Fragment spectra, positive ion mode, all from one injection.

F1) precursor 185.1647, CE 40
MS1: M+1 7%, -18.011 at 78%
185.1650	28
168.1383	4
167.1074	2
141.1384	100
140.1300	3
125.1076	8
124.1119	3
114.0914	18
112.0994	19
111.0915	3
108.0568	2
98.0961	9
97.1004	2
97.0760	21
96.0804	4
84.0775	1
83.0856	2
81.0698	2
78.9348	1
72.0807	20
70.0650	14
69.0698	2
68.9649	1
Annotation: The ion is C10H21N2O+. Confidence 0.99. Retention time: 0.9 min.
Fragment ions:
  185.1650 precursor
  168.1383 C10H18NO+ loss of NH3
  141.1384 C8H17N2+ loss of C2H4O
  125.1076 C7H13N2+ loss of C3H8O
  114.0914 C6H12NO+ loss of C4H9N
  98.0961 C6H12N+ loss of C4H9NO
  97.0760 C5H9N2+ loss of C5H12O
  96.0804 C6H10N+ loss of C4H11NO
  72.0807 C4H10N+ loss of C6H11NO
  70.0650 C4H8N+ loss of C6H13NO

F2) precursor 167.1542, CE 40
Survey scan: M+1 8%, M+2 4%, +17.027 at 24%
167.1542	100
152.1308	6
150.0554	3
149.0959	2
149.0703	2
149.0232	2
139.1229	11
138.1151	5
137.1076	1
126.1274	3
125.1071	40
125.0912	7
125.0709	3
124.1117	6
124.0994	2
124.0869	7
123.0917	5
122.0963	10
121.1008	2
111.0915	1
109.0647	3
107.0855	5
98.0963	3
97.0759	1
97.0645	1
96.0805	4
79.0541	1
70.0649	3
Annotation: The ion is C10H19N2+. Confidence 1.00. Retention time: 0.9 min.
Fragment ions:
  167.1542 precursor
  139.1229 C8H15N2+ loss of C2H4
  126.1274 C8H16N+ loss of C2H3N
  125.1071 C7H13N2+ loss of C3H6
  124.1117 C8H14N+ loss of C2H5N
  123.0917 C7H11N2+ loss of C3H8
  122.0963 C8H12N+ loss of C2H7N
  121.1008 C9H13+ loss of CH6N2
  107.0855 C8H11+ loss of C2H8N2
  98.0963 C6H12N+ loss of C4H7N
  96.0805 C6H10N+ loss of C4H9N
  70.0649 C4H8N+ loss of C6H11N

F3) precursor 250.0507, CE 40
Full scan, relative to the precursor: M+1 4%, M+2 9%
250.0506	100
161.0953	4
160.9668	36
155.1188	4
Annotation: The ion is C7H17KNO4S+. Another ion of the same compound would help confirm this. Confidence 0.92. Retention time: 1.0 min.
Fragment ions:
  250.0506 precursor
  160.9668 C3H6KO3S+ loss of C4H11NO

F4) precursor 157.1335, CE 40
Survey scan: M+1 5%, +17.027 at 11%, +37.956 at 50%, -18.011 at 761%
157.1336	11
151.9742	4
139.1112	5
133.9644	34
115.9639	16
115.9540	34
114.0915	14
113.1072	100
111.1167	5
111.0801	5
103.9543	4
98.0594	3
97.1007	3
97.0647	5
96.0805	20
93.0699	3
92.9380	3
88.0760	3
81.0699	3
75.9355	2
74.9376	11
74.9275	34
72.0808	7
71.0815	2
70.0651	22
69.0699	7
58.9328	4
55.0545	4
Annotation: The ion is C8H17N2O+. Confidence 0.95. Retention time: 1.0 min.
Fragment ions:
  157.1336 precursor
  114.0915 C6H12NO+ loss of C2H5N
  113.1072 C6H13N2+ loss of C2H4O
  111.0801 C7H11O+ loss of CH6N2
  97.0647 C6H9O+ loss of C2H8N2
  96.0805 C6H10N+ loss of C2H7NO
  72.0808 C4H10N+ loss of C4H7NO
  70.0651 C4H8N+ loss of C4H9NO
  69.0699 C5H9+ loss of C3H8N2O

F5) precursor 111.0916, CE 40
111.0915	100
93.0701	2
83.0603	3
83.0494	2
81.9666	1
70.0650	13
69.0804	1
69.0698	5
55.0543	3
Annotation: The ion is C6H11N2+. Confidence 1.00. Retention time: 1.0 min.
Fragment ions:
  111.0915 precursor
  83.0603 C4H7N2+ loss of C2H4
  70.0650 C4H8N+ loss of C2H3N
  69.0698 C5H9+ loss of CH2N2
  55.0543 C4H7+ loss of C2H4N2

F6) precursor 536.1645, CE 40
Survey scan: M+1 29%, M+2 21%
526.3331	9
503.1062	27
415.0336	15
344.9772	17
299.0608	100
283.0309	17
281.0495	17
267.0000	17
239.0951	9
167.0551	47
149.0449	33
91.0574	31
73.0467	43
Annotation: Unassigned. Retention time: 1.0 min.

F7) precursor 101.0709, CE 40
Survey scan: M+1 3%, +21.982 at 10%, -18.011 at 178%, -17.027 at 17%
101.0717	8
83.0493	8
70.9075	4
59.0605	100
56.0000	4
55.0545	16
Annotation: C4H9N2O+; most likely C4H8N2O as [M+H]+. No structure assigned. Confidence 0.97. Retention time: 1.0 min.
Fragment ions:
  101.0717 precursor
  59.0605 C2H7N2+ loss of C2H2O

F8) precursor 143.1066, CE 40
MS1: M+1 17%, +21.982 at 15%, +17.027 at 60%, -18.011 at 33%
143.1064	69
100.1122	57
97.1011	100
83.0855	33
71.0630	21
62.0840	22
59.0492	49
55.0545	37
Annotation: The ion is C8H15O2+. Confidence 1.00. Retention time: 1.0 min.
Fragment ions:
  143.1064 precursor
  97.1011 C7H13+ loss of CH2O2
  83.0855 C6H11+ loss of C2H4O2
  59.0492 C3H7O+ loss of C5H8O
  55.0545 C4H7+ loss of C4H8O2

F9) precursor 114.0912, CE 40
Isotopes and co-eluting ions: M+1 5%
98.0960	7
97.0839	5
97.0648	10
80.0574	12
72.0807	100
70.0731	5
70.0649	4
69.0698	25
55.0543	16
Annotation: The ion is C6H12NO+. Confidence 0.99. Retention time: 1.0 min.
Fragment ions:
  97.0648 C6H9O+ loss of NH3
  72.0807 C4H10N+ loss of C2H2O
  69.0698 C5H9+ loss of CH3NO
  55.0543 C4H7+ loss of C2H5NO

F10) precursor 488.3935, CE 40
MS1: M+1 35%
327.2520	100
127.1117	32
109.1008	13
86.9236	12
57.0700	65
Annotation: Tentative composition C27H54NO6+. Retention time: 1.0 min.
Fragment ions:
  327.2520 C19H35O4+ loss of C8H19NO2
  127.1117 C8H15O+
  109.1008 C8H13+
  57.0700 C4H9+

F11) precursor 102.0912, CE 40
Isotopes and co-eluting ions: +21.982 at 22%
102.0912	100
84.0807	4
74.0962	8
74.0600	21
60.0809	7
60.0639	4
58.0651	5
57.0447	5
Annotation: The ion is C5H12NO+. Confidence 1.00. Retention time: 1.0 min.
Fragment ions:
  102.0912 precursor
  84.0807 C5H10N+ loss of H2O
  74.0962 C4H12N+ loss of CO
  74.0600 C3H8NO+ loss of C2H4
  60.0809 C3H10N+ loss of C2H2O
  58.0651 C3H8N+ loss of C2H4O

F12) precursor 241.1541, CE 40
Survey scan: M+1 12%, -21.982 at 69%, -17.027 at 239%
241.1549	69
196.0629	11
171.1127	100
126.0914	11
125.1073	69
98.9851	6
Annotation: The ion is C12H21N2O3+. Class: Carboxylic acids and derivatives. Confidence 0.91. Retention time: 1.1 min.
Fragment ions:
  241.1549 precursor
  171.1127 C8H15N2O2+ loss of C4H6O
  126.0914 C7H12NO+ loss of C5H9NO2
  125.1073 C7H13N2+ loss of C5H8O3

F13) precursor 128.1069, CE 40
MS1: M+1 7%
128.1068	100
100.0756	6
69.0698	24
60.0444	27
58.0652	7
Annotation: The ion is C7H14NO+. Confidence 1.00. Retention time: 1.1 min.
Fragment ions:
  128.1068 precursor
  100.0756 C5H10NO+ loss of C2H4
  69.0698 C5H9+ loss of C2H5NO
  60.0444 C2H6NO+ loss of C5H8
  58.0652 C3H8N+ loss of C4H6O
Ranked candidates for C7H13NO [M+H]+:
  N-cyclopentylacetamide, CC(=O)NC1CCCC1 0.09
  2,4,4-trimethyl-5,6-dihydro-1,3-oxazine, CC1=NC(C)(C)CCO1 0.04
  not listed 0.87

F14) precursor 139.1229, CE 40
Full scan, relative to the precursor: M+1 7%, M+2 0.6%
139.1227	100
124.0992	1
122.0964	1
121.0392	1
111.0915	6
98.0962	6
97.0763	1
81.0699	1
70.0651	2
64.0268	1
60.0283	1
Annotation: The ion is C8H15N2+. Confidence 1.00. Retention time: 1.1 min.
Fragment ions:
  139.1227 precursor
  122.0964 C8H12N+ loss of NH3
  111.0915 C6H11N2+ loss of C2H4
  98.0962 C6H12N+ loss of C2H3N
  97.0763 C5H9N2+ loss of C3H6
  81.0699 C6H9+ loss of C2H6N2
  70.0651 C4H8N+ loss of C4H7N

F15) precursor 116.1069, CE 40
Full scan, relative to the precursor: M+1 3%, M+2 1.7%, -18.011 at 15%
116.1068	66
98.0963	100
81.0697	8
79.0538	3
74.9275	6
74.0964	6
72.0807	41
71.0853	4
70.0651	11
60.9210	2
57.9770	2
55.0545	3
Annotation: The ion is C6H14NO+. Confidence 1.00. Retention time: 1.1 min.
Fragment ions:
  116.1068 precursor
  98.0963 C6H12N+ loss of H2O
  81.0697 C6H9+ loss of H2O + NH3
  74.0964 C4H12N+ loss of C2H2O
  72.0807 C4H10N+ loss of C2H4O
  70.0651 C4H8N+ loss of C2H6O

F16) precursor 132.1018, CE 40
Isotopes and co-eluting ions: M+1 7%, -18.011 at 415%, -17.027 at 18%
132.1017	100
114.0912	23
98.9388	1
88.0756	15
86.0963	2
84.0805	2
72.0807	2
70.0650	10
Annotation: Formula C6H13NO2, ion [M+H]+. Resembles 4-(2-Hydroxyethyl)morpholine (OCCN1CCOCC1) but not peak for peak; possibly an isomer. Retention time: 1.1 min.
Fragment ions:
  132.1017 precursor
  114.0912 C6H12NO+ loss of H2O
  88.0756 C4H10NO+ loss of C2H4O
  86.0963 C5H12N+ loss of CH2O2
  84.0805 C5H10N+ loss of CH4O2
  70.0650 C4H8N+ loss of C2H6O2

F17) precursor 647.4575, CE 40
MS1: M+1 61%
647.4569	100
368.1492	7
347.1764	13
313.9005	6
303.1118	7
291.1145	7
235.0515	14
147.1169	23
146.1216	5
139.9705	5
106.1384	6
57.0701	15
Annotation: C42H64O3P+; most likely C42H63O3P as [M+H]+. No structure assigned. Confidence 0.93. Retention time: 1.1 min.
Fragment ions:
  647.4569 precursor
  347.1764 C20H28O3P+
  291.1145 C16H20O3P+
  235.0515 C12H12O3P+
  147.1169 C11H15+
  57.0701 C4H9+
Ranked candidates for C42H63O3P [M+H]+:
  Irgafos 168, CC(C)(C)c1ccc(OP(Oc2ccc(C(C)(C)C)cc2C(C)(C)C)Oc2ccc(C(C)(C)C)cc2C(C)(C)C)c(C(C)(C)C)c1 0.29
  tris(3,5-ditert-butylphenyl) phosphite, CC(C)(C)c1cc(OP(Oc2cc(C(C)(C)C)cc(C(C)(C)C)c2)Oc2cc(C(C)(C)C)cc(C(C)(C)C)c2)cc(C(C)(C)C)c1 0.14
  tris(2,3-ditert-butylphenyl) phosphite, CC(C)(C)c1cccc(OP(Oc2cccc(C(C)(C)C)c2C(C)(C)C)Oc2cccc(C(C)(C)C)c2C(C)(C)C)c1C(C)(C)C 0.06
  tris(2,5-ditert-butylphenyl) phosphite, CC(C)(C)c1ccc(C(C)(C)C)c(OP(Oc2cc(C(C)(C)C)ccc2C(C)(C)C)Oc2cc(C(C)(C)C)ccc2C(C)(C)C)c1 0.05
  tris(2,6-ditert-butylphenyl) phosphite, CC(C)(C)c1cccc(C(C)(C)C)c1OP(Oc1c(C(C)(C)C)cccc1C(C)(C)C)Oc1c(C(C)(C)C)cccc1C(C)(C)C 0.04
  not listed 0.42

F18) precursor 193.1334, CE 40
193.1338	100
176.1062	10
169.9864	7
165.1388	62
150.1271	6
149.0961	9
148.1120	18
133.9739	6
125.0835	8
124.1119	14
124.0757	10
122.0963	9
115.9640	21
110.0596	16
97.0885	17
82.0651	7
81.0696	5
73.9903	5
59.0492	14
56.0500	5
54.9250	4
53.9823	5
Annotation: The ion is C11H17N2O+. Confidence 0.94. Retention time: 1.1 min.
Fragment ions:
  193.1338 precursor
  176.1062 C11H14NO+ loss of NH3
  165.1388 C10H17N2+ loss of CO
  150.1271 C10H16N+ loss of HNCO
  149.0961 C10H13O+ loss of CH4N2
  148.1120 C10H14N+ loss of CH3NO
  124.1119 C8H14N+ loss of C3H3NO
  124.0757 C7H10NO+ loss of C4H7N
  122.0963 C8H12N+ loss of C3H5NO
  110.0596 C6H8NO+ loss of C5H9N
  82.0651 C5H8N+ loss of C6H9NO
  81.0696 C6H9+ loss of C5H8N2O
  59.0492 C3H7O+ loss of C8H10N2
  56.0500 C3H6N+ loss of C8H11NO

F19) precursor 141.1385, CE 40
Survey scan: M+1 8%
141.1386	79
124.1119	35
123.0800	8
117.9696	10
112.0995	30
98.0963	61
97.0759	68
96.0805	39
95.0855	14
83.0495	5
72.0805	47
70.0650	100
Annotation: The ion is C8H17N2+. Confidence 1.00. Retention time: 1.1 min.
Fragment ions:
  141.1386 precursor
  124.1119 C8H14N+ loss of NH3
  98.0963 C6H12N+ loss of C2H5N
  97.0759 C5H9N2+ loss of C3H8
  96.0805 C6H10N+ loss of C2H7N
  95.0855 C7H11+ loss of CH6N2
  72.0805 C4H10N+ loss of C4H7N
  70.0650 C4H8N+ loss of C4H9N

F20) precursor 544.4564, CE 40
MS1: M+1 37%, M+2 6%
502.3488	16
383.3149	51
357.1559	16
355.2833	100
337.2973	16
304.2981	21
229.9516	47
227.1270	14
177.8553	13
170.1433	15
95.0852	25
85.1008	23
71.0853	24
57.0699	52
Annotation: C31H62NO6+; most likely C31H58O6 as [M+NH4]+. No structure assigned. Class: Glycerolipids. Confidence 0.94. Retention time: 1.1 min.
Fragment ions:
  383.3149 C23H43O4+ loss of C8H19NO2
  355.2833 C21H39O4+ loss of C10H23NO2
  227.1270 C12H19O4+
  95.0852 C7H11+
  85.1008 C6H13+
  71.0853 C5H11+
  57.0699 C4H9+

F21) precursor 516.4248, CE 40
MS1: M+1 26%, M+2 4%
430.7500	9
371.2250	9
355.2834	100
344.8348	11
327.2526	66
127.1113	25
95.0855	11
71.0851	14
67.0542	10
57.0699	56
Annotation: The ion is C29H58NO6+. Class: Glycerolipids. Confidence 1.00. Retention time: 1.1 min.
Fragment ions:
  355.2834 C21H39O4+ loss of C8H19NO2
  327.2526 C19H35O4+ loss of C10H23NO2
  127.1113 C8H15O+
  95.0855 C7H11+
  71.0851 C5H11+
  67.0542 C5H7+
  57.0699 C4H9+

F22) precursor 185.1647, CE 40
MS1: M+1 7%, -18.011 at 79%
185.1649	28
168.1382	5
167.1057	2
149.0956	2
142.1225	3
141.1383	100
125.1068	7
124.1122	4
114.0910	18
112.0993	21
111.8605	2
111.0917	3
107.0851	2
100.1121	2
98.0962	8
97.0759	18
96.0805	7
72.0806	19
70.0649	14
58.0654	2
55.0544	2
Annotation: The ion is C10H21N2O+. Confidence 0.99. Retention time: 1.1 min.
Fragment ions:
  185.1649 precursor
  168.1382 C10H18NO+ loss of NH3
  141.1383 C8H17N2+ loss of C2H4O
  125.1068 C7H13N2+ loss of C3H8O
  124.1122 C8H14N+ loss of C2H7NO
  114.0910 C6H12NO+ loss of C4H9N
  98.0962 C6H12N+ loss of C4H9NO
  97.0759 C5H9N2+ loss of C5H12O
  96.0805 C6H10N+ loss of C4H11NO
  72.0806 C4H10N+ loss of C6H11NO
  70.0649 C4H8N+ loss of C6H13NO

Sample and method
Acquired on: Thermo Q Exactive HF-X Orbitrap
Method: data-dependent MS/MS, positive mode
Run type: pooled QC
Sample: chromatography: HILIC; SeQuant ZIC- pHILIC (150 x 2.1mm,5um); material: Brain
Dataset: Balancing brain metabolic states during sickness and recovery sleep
